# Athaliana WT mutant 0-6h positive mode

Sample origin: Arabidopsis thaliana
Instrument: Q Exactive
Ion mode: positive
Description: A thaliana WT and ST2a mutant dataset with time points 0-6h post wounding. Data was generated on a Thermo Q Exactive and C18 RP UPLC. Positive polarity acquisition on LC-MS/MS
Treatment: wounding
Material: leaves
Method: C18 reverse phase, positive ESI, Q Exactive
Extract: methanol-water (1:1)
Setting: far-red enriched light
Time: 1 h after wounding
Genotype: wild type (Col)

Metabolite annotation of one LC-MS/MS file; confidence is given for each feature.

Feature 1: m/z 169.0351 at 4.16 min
55.030(4) C2H3N2+ loss of C3H2N2O3
69.009(4) C2HN2O+ loss of C3H4N2O2
70.040(16)
96.020(10) C3H2N3O+ loss of C2H3NO2
98.035(10) C3H4N3O+ loss of C2HNO2
124.014(4) C4H2N3O2+ loss of CH3NO
126.030(16) C4H4N3O2+ loss of HNCO
141.040(33) C4H5N4O2+ loss of CO
152.009(13)
169.035(100) C5H5N4O3+ precursor
Call: Level 2: Uric acid | C5H4N4O3 | [M+H]+ | O=c1[nH]c(=O)c2[nH]c(=O)[nH]c2[nH]1 Stereochemistry is not determined. Belongs to Organoheterocyclic compounds / Imidazopyrimidines.

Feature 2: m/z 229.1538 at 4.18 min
58.066(9) C3H8N+ loss of C8H13NO3
59.074(3)
60.081(8) C3H10N+ loss of C8H11NO3
70.066(68) C4H8N+ loss of C7H13NO3
96.081(5) C6H10N+ loss of C5H11NO3
114.055(5) C5H8NO2+ loss of C6H13NO
114.091(3) C6H12NO+ loss of C5H9NO2
124.076(3)
142.086(36) C7H12NO2+ loss of C4H9NO
229.154(100) C11H21N2O3+ precursor
Call: Composition C11H21N2O3+; not identified further. Likely class: Carboxylic acids and derivatives.
Structure candidates for C11H20N2O3 [M]+, most likely first: Tmap, CC(C(=O)N1CCCC1C(=O)[O-])[N+](C)(C)C: 0.30; something else: 0.70

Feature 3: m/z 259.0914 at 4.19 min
56.050(4) C3H6N+
84.045(100) C4H6NO+ loss of C6H9NO5
84.081(4) C5H10N+ loss of C5H5NO6
100.022(7)
130.050(74) C5H8NO3+ loss of C5H7NO3
146.027(5)
199.021(5)
Call: Composition C10H15N2O6+; not identified further. Likely class: Carboxylic acids and derivatives.

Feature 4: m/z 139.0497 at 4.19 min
55.055(2)
56.965(13)
66.034(3)
68.998(17) C3HO2+ loss of C3H6N2
93.045(34) C5H5N2+ loss of CH2O2
93.070(2)
97.065(3)
111.008(4)
121.040(100) C6H5N2O+ loss of H2O
139.050(6) C6H7N2O2+ precursor
Call: Likely formula C6H6N2O2 ([M+H]+, ion C6H7N2O2+).
Structure candidates for C6H6N2O2 [M+H]+, most likely first: Urocanic acid, O=C(O)C=Cc1cnc[nH]1: 0.30; 1H-1,4-diazepine-6-carboxylic acid, O=C(O)C1=CNC=CN=C1: 0.30; 1H-diazepine-5-carboxylic acid, O=C(O)C1=CC=NNC=C1: 0.10; 2-methanimidoyl-1H-pyrrole-3-carboxylic acid, N=Cc1[nH]ccc1C(=O)O: 0.06; 1H-diazepine-4-carboxylic acid, O=C(O)C1=CC=CNN=C1: 0.04; something else: 0.20

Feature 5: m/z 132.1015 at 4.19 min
55.055(8) C4H7+ loss of C2H7NO2
61.011(5)
69.070(18) C5H9+ loss of CH5NO2
71.991(65)
86.097(100) C5H12N+ loss of CH2O2
122.019(2)
Call: Likely formula C6H13NO2 ([M+H]+, ion C6H14NO2+). Likely class: Carboxylic acids and derivatives.
Structure candidates for C6H13NO2 [M+H]+, most likely first: Leucine, CC(C)CC(N)C(=O)O: 0.31; Isoleucine, CCC(C)C(N)C(=O)O: 0.08; something else: 0.61

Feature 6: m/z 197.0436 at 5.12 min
67.055(86) C5H7+ loss of C4H2O5
95.049(82) C6H7O+ loss of C3H2O4
105.034(43) C7H5O+ loss of C2H4O4
105.070(48)
107.086(47)
123.044(95) C7H7O2+ loss of C2H2O3
133.101(55)
151.039(100) C8H7O3+ loss of CH2O2
179.106(76)
197.044(51) C9H9O5+ precursor
Call: Composition C9H9O5+; not identified further.

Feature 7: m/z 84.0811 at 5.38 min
53.003(38)
56.050(100) C3H6N+ loss of C2H4
84.081(47) C5H10N+ precursor
Call: Composition C5H10N+; not identified further.
Structure candidates for C5H9N [M+H]+, most likely first: Pentanenitrile, CCCCC#N: 0.16; 2-methyl-3-methylideneazetidine, C=C1CNC1C: 0.04; something else: 0.80

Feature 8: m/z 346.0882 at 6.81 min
56.965(41)
105.034(36) C7H5O+
133.028(100) C8H5O2+
161.023(50) C9H5O3+ loss of C6H12NNaO4
184.036(68) C9H7NNaO2+ loss of C6H10O5
185.042(51) C6H10NaO5+ loss of C9H7NO2
193.049(59) C10H9O4+ loss of C5H8NNaO3
248.080(21)
267.017(17)
346.088(45) C15H17NNaO7+ precursor
Call: Likely formula C15H17NO7 ([M+Na]+, ion C15H17NNaO7+).

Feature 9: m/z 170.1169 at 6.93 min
55.055(100) C4H7+ loss of C5H9NO2
67.055(27) C5H7+ loss of C4H9NO2
79.055(52) C6H7+ loss of C3H9NO2
83.086(59) C6H11+ loss of C3H5NO2
97.101(53) C7H13+ loss of C2H3NO2
107.086(57) C8H11+ loss of CH5NO2
124.112(31) C8H14N+ loss of CH2O2
125.096(50) C8H13O+ loss of CH3NO
135.080(25) C9H11O+ loss of H2O + NH3
170.117(62) C9H16NO2+ precursor
Call: Composition C9H16NO2+; not identified further.

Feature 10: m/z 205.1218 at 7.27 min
91.055(29) C7H7+ loss of C6H10O2
93.070(29) C7H9+ loss of C6H8O2
129.070(44) C10H9+ loss of C3H8O2
144.093(40) C11H12+•
159.117(69) C12H15+ loss of CH2O2
163.111(63) C11H15O+ loss of C2H2O
172.088(42) C12H12O+•
177.127(55) C12H17O+ loss of CO
187.111(100) C13H15O+ loss of H2O
205.122(73) C13H17O2+ precursor
Call: Composition C13H17O2+; not identified further.

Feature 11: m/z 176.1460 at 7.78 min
55.055(15) C4H7+ loss of C5H15NS
61.011(60) C2H5S+ loss of C7H17N
69.070(100) C5H9+ loss of C4H13NS
78.997(17)
84.960(13)
97.008(42)
106.992(17)
125.002(38)
159.120(35) C9H19S+ loss of NH3
176.146(56) C9H22NS+ precursor
Call: Composition C9H22NS+; not identified further.

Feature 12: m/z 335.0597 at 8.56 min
53.039(22) C4H5+
68.998(19) C3HO2+
69.034(68) C4H5O+
81.034(83) C5H5O+
85.029(44) C4H5O2+
87.008(37) C3H3O3+
97.029(42) C5H5O2+
99.044(18) C5H7O2+
109.029(62) C6H5O2+
127.039(100) C6H7O3+
Call: Tentative composition C12H15O11+.

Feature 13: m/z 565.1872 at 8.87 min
216.146(17)
231.135(15) C13H20NaO2+
287.073(18) C10H16NaO8+
331.063(32) C11H16NaO10+
417.187(36) C21H30NaO7+ loss of C4H4O6
435.199(27) C21H32NaO8+ loss of C4H2O5
477.209(100) C23H34NaO9+ loss of C2O4
479.187(21)
521.198(30)
565.188(38) C25H34NaO13+ precursor
Call: Likely formula C25H34O13 ([M+Na]+, ion C25H34NaO13+).
Structure candidates for C25H34O13 [M+Na]+, most likely first: CC1=CC(=O)CC(C)(C)C1C=CC(C)OC1OC(COC(=O)CC(=O)O)C(O)C(OC(=O)CC(=O)O)C1O (in silico): 0.13; something else: 0.87

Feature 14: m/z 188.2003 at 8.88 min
57.070(55) C4H9+ loss of C7H17NO
58.066(100) C3H8N+ loss of C8H18O
67.055(11) C5H7+ loss of C6H19NO
71.086(42) C5H11+ loss of C6H15NO
76.076(99) C3H10NO+ loss of C8H16
79.055(12)
84.960(34)
124.015(21)
124.112(15)
188.201(51) C11H26NO+ precursor
Call: Likely formula C11H25NO ([M+H]+, ion C11H26NO+).
Structure candidates for C11H25NO [M+H]+, most likely first: CCCCC(CC)COCCCN: 0.30; 3-(octan-3-ylamino)propan-1-ol, CCCCCC(CC)NCCCO: 0.07; CCCCCC(CC)NCC(C)O (in silico): 0.06; something else: 0.57

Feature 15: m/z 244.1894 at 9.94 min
55.055(40) C4H7+ loss of C9H19NO3
69.070(21) C5H9+ loss of C8H17NO3
79.055(18) C6H7+ loss of C7H19NO3
81.070(18) C6H9+ loss of C7H17NO3
83.086(30) C6H11+ loss of C7H15NO3
84.960(38)
95.086(21) C7H11+ loss of C6H15NO3
163.148(21) C12H19+ loss of CH7NO3
180.174(35) C12H22N+ loss of CH2O2 + H2O
226.180(100) C13H24NO2+ loss of H2O
Call: Likely formula C13H25NO3 ([M+H]+, ion C13H26NO3+). Likely class: Fatty Acyls.
Structure candidates for C13H25NO3 [M+H]+, most likely first: 13-amino-13-oxotridecanoic acid, NC(=O)CCCCCCCCCCCC(=O)O (in silico): 0.21; something else: 0.79

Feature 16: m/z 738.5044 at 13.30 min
55.055(28) C4H7+
67.055(100) C5H7+
79.055(43) C6H7+
81.070(73) C6H9+
91.055(31) C7H7+
93.070(45) C7H9+
95.086(52) C7H11+
304.263(36)
306.278(41) C20H36NO+
597.486(27)
Call: Lipid PE 36:5 (C41H72NO8P, [M+H]+); chains and positions are not fixed.

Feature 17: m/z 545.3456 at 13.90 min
55.055(27) C4H7+
67.055(46) C5H7+
79.055(85) C6H7+
81.070(100) C6H9+
91.055(71) C7H7+
93.070(37) C7H9+
95.049(23) C6H7O+
105.070(27) C8H9+
109.065(45) C7H9O+
119.085(27) C9H11+
Call: Likely formula C32H48O7 ([M+H]+, ion C32H49O7+).

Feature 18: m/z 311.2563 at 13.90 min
55.055(100) C4H7+
57.034(35) C3H5O+
57.070(48) C4H9+
69.070(87) C5H9+
71.086(19) C5H11+
81.070(20) C6H9+
83.086(73) C6H11+
95.086(18) C7H11+
97.101(44) C7H13+
311.257(43) C19H35O3+ precursor
Call: Composition C19H35O3+; not identified further. Likely class: Glycerolipids.

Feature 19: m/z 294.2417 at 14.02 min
53.039(42) C4H5+
55.055(40) C4H7+
67.055(68) C5H7+
69.070(47) C5H9+
79.055(54) C6H7+
81.034(100) C5H5O+
81.070(48) C6H9+
93.070(38) C7H9+
170.117(43) C9H16NO2+ loss of C9H16
277.215(40)
Call: Composition C18H32NO2+; not identified further.

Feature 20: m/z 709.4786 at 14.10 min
55.055(29) C4H7+
67.055(100) C5H7+
79.055(75) C6H7+
81.070(94) C6H9+
91.055(50) C7H7+
93.070(50) C7H9+
95.086(51) C7H11+
107.086(29) C8H11+
113.000(54) CH6O4P+
597.487(27) C39H65O4+ loss of CH5O4P
Call: Likely formula C40H69O8P ([M+H]+, ion C40H70O8P+). Likely class: Glycerophospholipids.
Structure candidates for C40H69O8P [M+H]+, most likely first: CCC=CCC=CCC=CCCCCCCCC(=O)OC(COC(=O)CCCCCCCC=CCC=CCCCCC)COP(=O)(O)OC: 0.29; CCC=CCC=CCC=CCC=CCCCCCCCCC(=O)OC(COC(=O)CCCCCCCC=CCCCC)COP(=O)(O)OC: 0.03; something else: 0.68
